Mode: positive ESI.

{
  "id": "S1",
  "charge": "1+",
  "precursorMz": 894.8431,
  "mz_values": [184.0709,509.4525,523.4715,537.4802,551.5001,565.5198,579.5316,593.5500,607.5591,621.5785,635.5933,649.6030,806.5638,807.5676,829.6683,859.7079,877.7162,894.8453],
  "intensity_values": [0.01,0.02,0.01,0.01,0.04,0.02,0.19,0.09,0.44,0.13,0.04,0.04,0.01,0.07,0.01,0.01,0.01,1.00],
  "annotation": ["","","","","C35H67O4+","","C37H71O4+","C38H73O4+","","C40H77O4+","C41H79O4+","","","","","","","precursor"]
}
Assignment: triacylglycerol; TG 53:0; C56H108O6; [M+NH4]+. Sum composition; the individual chains are not resolved. RT 11.1 min.

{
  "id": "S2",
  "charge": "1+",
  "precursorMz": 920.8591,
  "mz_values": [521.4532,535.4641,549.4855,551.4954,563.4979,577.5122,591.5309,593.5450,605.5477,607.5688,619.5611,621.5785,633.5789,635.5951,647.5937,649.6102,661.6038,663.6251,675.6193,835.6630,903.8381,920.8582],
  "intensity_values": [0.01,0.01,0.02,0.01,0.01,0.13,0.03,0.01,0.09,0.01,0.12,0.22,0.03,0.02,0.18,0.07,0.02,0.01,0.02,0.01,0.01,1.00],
  "annotation": ["C33H61O4+","","C35H65O4+","","","","C38H71O4+","","C39H73O4+","C39H75O4+","","C40H77O4+","C41H77O4+","C41H79O4+","C42H79O4+","C42H81O4+","C42H79NO4+•","C43H83O4+","C43H81NO4+•","","C58H111O6+ loss of NH3","precursor"]
}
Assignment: triacylglycerol; TG 55:1; C58H110O6; [M+NH4]+. RT 11.1 min.

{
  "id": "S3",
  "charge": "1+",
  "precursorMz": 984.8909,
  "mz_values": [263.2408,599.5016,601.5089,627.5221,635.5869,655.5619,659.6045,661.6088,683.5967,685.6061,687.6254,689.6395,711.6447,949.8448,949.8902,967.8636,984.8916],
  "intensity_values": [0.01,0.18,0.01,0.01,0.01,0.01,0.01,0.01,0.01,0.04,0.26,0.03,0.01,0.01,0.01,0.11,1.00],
  "annotation": ["","C39H67O4+","","","","","","C43H81O4+","C45H79O4+","","C45H83O4+","","","","","C63H115O6+ loss of NH3","precursor"]
}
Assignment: Lipid: TG 60:4 (C63H114O6, [M+NH4]+). Sum composition; the individual chains are not resolved. RT 11.1 min.

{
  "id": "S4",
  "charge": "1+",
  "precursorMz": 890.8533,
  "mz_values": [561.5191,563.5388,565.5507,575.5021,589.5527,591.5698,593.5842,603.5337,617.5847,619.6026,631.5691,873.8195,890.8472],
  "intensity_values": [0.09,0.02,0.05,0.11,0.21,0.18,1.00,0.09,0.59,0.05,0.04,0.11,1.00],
  "annotation": ["","","","","C39H73O3+","C39H75O3+","C39H77O3+","","C41H77O3+","C41H79O3+","","","precursor"]
}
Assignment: Best ion formula, uncertain: C57H112NO5+. RT 11.2 min.

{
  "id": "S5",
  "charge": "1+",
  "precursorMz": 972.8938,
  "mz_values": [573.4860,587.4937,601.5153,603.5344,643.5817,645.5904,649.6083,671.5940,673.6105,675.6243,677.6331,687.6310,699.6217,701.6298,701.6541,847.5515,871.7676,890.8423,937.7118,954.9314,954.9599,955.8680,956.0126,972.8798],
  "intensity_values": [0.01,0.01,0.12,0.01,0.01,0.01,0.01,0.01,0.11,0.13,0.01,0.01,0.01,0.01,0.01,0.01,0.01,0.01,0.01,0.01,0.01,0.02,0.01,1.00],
  "annotation": ["C37H65O4+","","C39H69O4+","C39H71O4+","","","","C44H79O4+","C44H81O4+","C44H83O4+","","C45H83O4+","","","","","","","","","","C62H115O6+ loss of NH3","",""]
}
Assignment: [M+NH4]+ of TG 59:3, C62H114O6 (rule-based lipid annotation). Sum composition; the individual chains are not resolved. RT 11.2 min.

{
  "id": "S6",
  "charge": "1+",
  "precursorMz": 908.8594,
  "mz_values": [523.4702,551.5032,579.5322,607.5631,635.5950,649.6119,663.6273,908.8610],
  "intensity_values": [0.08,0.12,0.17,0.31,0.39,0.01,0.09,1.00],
  "annotation": ["C33H63O4+","C35H67O4+","C37H71O4+","C39H75O4+","C41H79O4+","","C43H83O4+","precursor"]
}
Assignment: [M+NH4]+ of TG 54:0, C57H110O6 (rule-based lipid annotation). RT 11.3 min.

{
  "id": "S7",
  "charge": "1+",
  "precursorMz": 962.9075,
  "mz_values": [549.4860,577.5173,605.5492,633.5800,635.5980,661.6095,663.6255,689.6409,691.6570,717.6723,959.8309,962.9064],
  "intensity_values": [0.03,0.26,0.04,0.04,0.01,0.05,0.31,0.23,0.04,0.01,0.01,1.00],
  "annotation": ["C35H65O4+","C37H69O4+","C39H73O4+","C41H77O4+","","C43H81O4+","C43H83O4+","C45H85O4+","C45H87O4+","","","precursor"]
}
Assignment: Lipid: TG 58:1 (C61H116O6, [M+NH4]+). RT 11.5 min.

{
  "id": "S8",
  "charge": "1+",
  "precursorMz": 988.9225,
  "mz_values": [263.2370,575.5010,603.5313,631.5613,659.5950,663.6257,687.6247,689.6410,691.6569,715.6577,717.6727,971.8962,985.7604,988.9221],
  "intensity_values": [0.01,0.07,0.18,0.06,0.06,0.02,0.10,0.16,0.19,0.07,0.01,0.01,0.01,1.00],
  "annotation": ["","C37H67O4+","C39H71O4+","","C43H79O4+","C43H83O4+","C45H83O4+","C45H85O4+","C45H87O4+","C47H87O4+","C47H89O4+","C63H119O6+ loss of NH3","","precursor"]
}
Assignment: Level 3: TG 60:2 | C63H118O6 | [M+NH4]+. Sum composition; the individual chains are not resolved. RT 11.6 min.

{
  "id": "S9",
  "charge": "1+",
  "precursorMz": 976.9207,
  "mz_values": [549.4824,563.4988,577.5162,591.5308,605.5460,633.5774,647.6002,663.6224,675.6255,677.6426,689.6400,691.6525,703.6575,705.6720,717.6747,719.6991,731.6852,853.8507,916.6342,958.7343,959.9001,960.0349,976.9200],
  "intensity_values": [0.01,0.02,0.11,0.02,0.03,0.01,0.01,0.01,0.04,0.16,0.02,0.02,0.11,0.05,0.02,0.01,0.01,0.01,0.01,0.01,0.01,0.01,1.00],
  "annotation": ["","","C37H69O4+","C38H71O4+","","","C42H79O4+","","C44H83O4+","C44H85O4+","C45H85O4+","","C46H87O4+","C46H89O4+","C47H89O4+","","","","","","","","precursor"]
}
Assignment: Level 3: TG 59:1 | C62H118O6 | [M+NH4]+. Sum composition; the individual chains are not resolved. RT 11.7 min.

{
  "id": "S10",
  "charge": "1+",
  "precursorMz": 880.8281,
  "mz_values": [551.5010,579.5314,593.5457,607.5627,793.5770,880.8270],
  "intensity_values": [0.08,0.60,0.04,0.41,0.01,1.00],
  "annotation": ["C35H67O4+","C37H71O4+","","C39H75O4+","","precursor"]
}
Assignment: triacylglycerol; TG 52:0; C55H106O6; [M+NH4]+. Only the total of carbons and double bonds is known. RT 11.7 min.

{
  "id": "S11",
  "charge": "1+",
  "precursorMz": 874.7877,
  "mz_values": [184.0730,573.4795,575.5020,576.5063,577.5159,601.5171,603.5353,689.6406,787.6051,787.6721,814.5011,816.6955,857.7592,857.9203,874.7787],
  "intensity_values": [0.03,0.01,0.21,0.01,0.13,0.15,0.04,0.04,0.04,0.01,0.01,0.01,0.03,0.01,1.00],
  "annotation": ["","","C37H67O4+","","C37H69O4+","C39H69O4+","C39H71O4+","C45H85O4+ loss of C10H19NO2","","","","","C55H101O6+ loss of NH3","","precursor"]
}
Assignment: [M+NH4]+ of TG 52:3, C55H100O6 (rule-based lipid annotation). RT 12.2 min.

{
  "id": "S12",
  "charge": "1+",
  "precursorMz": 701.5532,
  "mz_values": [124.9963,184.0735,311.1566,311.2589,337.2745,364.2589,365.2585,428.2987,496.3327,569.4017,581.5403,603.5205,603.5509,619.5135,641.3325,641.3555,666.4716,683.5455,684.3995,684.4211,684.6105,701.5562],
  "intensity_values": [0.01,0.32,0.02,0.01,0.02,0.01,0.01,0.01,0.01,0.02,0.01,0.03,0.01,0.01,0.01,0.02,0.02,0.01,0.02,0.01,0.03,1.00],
  "annotation": ["","C5H15NO4P+","","C19H35O3+","","","","","","","","C34H72N2O4P+ loss of C5H6O2","C36H76O4P+ loss of C3H2N2O2","","","","","C39H76N2O5P+ loss of H2O","","","","precursor"]
}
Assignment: SM 34:2;O2, C39H77N2O6P, [M+H]+; sphingomyelin by its class-specific fragments. Sum composition; the individual chains are not resolved. RT 12.7 min.

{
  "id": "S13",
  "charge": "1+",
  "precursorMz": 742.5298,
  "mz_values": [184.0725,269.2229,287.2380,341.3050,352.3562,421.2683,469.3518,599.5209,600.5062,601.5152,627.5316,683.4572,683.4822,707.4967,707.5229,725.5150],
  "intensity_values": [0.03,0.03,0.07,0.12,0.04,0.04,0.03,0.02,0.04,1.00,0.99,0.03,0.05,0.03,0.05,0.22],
  "annotation": ["","","C20H31O+","C21H41O3+","","","","","","C39H69O4+ loss of C2H8NO4P","","","","","","C41H74O8P+ loss of NH3"]
}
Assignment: Composition C41H77NO8P+; not identified further. Class: Glycerophospholipids. RT 16.0 min.

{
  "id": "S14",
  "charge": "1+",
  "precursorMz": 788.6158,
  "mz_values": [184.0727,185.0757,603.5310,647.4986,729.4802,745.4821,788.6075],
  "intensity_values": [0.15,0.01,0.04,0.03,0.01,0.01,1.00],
  "annotation": ["C5H15NO4P+","","C39H71O4+ loss of C5H16NO4P","C36H72O7P+ loss of C8H15NO","","","precursor"]
}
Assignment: [M+H]+ of PC 36:1, C44H86NO8P (rule-based lipid annotation). RT 16.1 min.

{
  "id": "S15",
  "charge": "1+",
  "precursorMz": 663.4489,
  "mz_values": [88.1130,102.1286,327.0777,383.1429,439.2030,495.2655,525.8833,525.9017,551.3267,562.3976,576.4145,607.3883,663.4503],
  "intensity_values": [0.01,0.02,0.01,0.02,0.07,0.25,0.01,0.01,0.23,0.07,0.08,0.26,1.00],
  "annotation": ["","","","C22H24O4P+","C26H32O4P+","C30H40O4P+ loss of C12H24","","","C34H48O4P+ loss of C8H16","","","C38H56O4P+ loss of C4H8","precursor"]
}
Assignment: Tentative: Tris(2,4-di-tert-butylphenyl)phosphate (C42H63O4P, [M+H]+), CC(C)(C)c1ccc(OP(=O)(Oc2ccc(C(C)(C)C)cc2C(C)(C)C)Oc2ccc(C(C)(C)C)cc2C(C)(C)C)c(C(C)(C)C)c1, or a close isomer. Class: Organic acids and derivatives > Organic phosphoric acids and derivatives. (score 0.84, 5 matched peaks). RT 16.9 min.

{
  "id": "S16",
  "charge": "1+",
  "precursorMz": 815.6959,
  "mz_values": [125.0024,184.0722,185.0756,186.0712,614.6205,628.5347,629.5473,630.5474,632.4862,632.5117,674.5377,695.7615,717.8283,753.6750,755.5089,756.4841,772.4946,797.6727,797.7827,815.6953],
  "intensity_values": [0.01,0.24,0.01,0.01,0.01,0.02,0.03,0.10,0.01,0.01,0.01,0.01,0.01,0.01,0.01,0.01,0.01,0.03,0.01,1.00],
  "annotation": ["","C5H15NO4P+","","","C42H80NO+","","","","","","","","","","","","","","","precursor"]
}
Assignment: Level 3: SM 42:1;O2 | C47H95N2O6P | [M+H]+. RT 17.9 min.

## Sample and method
Species: Mus musculus
Study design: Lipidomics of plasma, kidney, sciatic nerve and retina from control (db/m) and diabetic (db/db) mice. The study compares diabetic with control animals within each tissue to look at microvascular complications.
Health: diabetic
Material: kidney
Genotype: db/db
Enos background: +/+
Data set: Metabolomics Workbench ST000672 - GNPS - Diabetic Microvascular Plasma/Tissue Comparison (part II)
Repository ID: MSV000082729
